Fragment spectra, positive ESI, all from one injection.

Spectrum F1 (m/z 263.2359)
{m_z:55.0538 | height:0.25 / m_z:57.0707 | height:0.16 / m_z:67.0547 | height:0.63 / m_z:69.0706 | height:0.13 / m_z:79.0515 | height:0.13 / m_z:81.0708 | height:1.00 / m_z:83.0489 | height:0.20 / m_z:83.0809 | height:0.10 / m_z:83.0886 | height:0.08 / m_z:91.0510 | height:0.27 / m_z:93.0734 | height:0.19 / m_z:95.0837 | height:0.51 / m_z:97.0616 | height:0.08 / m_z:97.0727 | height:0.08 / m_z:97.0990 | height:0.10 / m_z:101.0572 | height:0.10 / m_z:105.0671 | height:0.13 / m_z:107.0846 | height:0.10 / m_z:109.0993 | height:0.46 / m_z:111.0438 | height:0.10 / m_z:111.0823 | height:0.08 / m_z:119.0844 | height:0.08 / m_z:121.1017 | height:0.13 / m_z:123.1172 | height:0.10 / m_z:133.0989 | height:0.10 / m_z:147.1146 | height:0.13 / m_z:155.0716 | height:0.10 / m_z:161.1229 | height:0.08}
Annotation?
Ion formula C18H31O+; adduct and structure open. This ion alone may not settle the call. Confidence 0.98. It comes off at 31 s.

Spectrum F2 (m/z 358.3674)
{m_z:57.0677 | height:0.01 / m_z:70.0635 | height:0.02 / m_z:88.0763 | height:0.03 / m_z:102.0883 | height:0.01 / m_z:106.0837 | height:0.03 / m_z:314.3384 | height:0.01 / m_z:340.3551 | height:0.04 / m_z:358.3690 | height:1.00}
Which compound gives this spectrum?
Ion formula C22H48NO2+; adduct and structure open. Confidence 1.00. It comes off at 37 s.

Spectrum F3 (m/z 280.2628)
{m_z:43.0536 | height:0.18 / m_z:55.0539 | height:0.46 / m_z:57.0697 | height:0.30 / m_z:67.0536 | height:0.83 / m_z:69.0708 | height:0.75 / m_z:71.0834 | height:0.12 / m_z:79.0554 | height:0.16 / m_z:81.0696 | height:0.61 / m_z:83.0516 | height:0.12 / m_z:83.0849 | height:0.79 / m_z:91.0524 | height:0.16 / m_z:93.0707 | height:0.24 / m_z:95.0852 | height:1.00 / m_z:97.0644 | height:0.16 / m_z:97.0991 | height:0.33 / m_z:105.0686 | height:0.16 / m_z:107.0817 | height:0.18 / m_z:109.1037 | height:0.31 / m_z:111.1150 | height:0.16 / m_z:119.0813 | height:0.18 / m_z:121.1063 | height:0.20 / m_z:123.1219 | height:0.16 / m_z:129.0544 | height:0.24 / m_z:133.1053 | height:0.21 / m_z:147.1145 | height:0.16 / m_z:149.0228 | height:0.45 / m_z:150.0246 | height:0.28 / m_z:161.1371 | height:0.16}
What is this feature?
Peaks explained: 95.0852 C7H11+, 83.0849 C6H11+, 81.0696 C6H9+, 69.0708 C5H9+, 67.0536 C5H7+, 55.0539 C4H7+. Ion formula C18H34NO+; adduct and structure open. Class: Fatty Acyls. Confidence 1.00. It comes off at 34 s.

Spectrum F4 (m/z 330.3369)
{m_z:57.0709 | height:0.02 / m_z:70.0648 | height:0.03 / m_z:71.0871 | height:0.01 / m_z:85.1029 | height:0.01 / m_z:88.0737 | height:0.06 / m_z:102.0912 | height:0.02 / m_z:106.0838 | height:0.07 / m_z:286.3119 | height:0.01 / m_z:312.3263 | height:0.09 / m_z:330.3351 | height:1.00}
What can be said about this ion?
Main product ions: 312.3263 C20H42NO+, 286.3119 C18H40NO+, 57.0709 C4H9+. Ion formula C20H44NO2+; adduct and structure open. Confidence 1.00. It comes off at 36 s.

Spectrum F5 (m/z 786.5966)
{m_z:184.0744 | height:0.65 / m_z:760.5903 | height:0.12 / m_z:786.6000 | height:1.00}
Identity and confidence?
PC 36:2, C44H84NO8P, [M+H]+; phosphatidylcholine by its class-specific fragments. It comes off at 39 s.

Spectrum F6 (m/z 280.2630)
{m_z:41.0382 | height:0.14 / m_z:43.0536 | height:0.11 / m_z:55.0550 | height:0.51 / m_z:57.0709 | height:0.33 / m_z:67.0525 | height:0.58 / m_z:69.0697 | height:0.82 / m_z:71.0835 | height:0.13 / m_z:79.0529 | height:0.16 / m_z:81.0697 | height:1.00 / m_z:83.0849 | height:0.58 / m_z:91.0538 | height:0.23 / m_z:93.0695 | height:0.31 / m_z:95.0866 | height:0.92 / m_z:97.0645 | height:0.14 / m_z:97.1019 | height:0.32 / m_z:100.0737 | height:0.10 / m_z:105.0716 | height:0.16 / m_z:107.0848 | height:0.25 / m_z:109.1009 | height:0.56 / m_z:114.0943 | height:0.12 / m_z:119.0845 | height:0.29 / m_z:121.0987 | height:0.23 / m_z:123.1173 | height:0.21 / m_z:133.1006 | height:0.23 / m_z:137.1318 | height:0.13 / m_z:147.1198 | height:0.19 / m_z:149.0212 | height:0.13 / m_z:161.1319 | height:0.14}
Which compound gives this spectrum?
Main product ions: 95.0866 C7H11+, 83.0849 C6H11+, 81.0697 C6H9+, 69.0697 C5H9+. Ion formula C18H34NO+; adduct and structure open. Class: Fatty Acyls. Confidence 1.00. It comes off at 30 s.

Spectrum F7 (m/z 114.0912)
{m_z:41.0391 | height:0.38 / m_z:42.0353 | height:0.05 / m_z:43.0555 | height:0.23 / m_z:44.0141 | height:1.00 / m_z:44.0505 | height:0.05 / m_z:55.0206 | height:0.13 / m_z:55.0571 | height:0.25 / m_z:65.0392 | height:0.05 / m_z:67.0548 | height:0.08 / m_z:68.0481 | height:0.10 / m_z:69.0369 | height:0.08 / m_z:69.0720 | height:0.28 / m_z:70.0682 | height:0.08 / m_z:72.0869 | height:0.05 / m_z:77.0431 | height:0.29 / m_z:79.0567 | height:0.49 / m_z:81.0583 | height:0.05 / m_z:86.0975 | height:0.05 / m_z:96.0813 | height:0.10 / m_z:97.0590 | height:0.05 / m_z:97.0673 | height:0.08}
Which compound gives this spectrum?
Fragment formulas: 68.0481 C4H6N+, 44.0141 CH2NO+, 43.0555 C3H7+, 41.0391 C3H5+. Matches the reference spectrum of Caprolactam. Formula C6H11NO, ion [M+H]+, structure O=C1CCCCCN1. It comes off at 37 s.

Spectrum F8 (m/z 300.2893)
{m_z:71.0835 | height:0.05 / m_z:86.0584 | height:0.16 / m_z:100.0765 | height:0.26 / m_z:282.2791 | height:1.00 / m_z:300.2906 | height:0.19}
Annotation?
Ion formula C18H38NO2+; adduct and structure open. Confidence 1.00. It comes off at 33 s.

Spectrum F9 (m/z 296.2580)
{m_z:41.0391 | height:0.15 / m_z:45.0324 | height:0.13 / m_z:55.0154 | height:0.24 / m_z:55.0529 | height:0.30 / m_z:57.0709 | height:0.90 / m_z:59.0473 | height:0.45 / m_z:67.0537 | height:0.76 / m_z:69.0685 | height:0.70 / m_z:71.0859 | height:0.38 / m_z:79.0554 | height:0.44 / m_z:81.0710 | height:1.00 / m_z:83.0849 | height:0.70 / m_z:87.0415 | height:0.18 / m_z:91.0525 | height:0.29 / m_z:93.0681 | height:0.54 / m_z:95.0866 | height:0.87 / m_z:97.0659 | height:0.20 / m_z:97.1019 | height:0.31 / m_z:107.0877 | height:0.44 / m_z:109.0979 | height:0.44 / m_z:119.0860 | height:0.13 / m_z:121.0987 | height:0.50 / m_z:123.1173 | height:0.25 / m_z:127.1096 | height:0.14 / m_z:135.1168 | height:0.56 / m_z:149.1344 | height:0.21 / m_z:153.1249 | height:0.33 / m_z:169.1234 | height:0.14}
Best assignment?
Ion formula C18H34NO2+; adduct and structure open. Confidence 1.00. It comes off at 32 s.

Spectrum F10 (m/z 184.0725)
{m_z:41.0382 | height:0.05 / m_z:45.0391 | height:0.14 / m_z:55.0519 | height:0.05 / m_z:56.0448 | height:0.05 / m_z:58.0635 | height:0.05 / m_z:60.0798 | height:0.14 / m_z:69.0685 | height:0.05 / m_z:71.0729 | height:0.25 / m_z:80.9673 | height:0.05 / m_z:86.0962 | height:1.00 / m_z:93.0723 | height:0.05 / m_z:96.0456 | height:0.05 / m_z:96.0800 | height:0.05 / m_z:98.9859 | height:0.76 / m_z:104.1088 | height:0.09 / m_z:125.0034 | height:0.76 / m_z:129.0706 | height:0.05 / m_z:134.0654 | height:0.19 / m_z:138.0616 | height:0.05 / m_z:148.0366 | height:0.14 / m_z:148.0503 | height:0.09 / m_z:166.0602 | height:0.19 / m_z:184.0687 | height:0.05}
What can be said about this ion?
Phosphocholine, C5H14NO4P, [M+H]+, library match (level 2). SMILES C[N+](C)(C)CCOP(=O)([O-])O Co-elutes with F5, which gives this ion as a fragment: possibly formed in the source. It comes off at 40 s.

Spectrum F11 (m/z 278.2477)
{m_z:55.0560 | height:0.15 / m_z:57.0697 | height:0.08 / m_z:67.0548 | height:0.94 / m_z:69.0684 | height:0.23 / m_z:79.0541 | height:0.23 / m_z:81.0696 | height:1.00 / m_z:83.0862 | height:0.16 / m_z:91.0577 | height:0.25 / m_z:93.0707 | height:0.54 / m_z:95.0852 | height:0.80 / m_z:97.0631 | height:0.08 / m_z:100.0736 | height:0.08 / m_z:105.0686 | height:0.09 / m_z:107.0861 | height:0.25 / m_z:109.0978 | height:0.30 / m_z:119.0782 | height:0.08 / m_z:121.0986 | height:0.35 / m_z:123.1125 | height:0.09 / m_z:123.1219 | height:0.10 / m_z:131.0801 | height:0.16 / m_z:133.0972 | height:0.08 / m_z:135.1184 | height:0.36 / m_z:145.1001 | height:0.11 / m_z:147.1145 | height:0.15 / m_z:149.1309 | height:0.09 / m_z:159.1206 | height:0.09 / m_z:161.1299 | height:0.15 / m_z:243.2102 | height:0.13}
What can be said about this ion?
Assigned ions: 107.0861 C8H11+, 95.0852 C7H11+, 93.0707 C7H9+, 81.0696 C6H9+, 79.0541 C6H7+, 67.0548 C5H7+. Ion formula C18H32NO+; adduct and structure open. Confidence 0.98. It comes off at 34 s.

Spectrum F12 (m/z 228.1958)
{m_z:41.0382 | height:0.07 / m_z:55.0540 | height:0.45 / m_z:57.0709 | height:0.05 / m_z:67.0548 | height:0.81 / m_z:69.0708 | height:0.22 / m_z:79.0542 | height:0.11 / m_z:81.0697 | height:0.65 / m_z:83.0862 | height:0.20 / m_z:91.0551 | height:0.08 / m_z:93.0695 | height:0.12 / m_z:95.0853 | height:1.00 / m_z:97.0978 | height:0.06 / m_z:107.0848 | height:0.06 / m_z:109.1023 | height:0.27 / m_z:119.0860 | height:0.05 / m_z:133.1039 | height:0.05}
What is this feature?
Fragment formulas: 109.1023 C8H13+, 95.0853 C7H11+, 81.0697 C6H9+, 69.0708 C5H9+, 67.0548 C5H7+, 55.0540 C4H7+. Ion formula C13H26NO2+; adduct and structure open. Confidence 1.00. It comes off at 31 s.

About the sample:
Source: Homo sapiens
Instrument: ABI Sciex 6600 TripleTOF
Run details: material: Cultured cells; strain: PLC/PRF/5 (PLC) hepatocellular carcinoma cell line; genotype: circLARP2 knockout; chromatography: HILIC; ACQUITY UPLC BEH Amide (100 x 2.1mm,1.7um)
Title: A Mammalian Conserved Circular RNA CircLARP2 Regulates Hepatocellular Carcinoma Metastasis and Lipid Metabolism (Part 1)
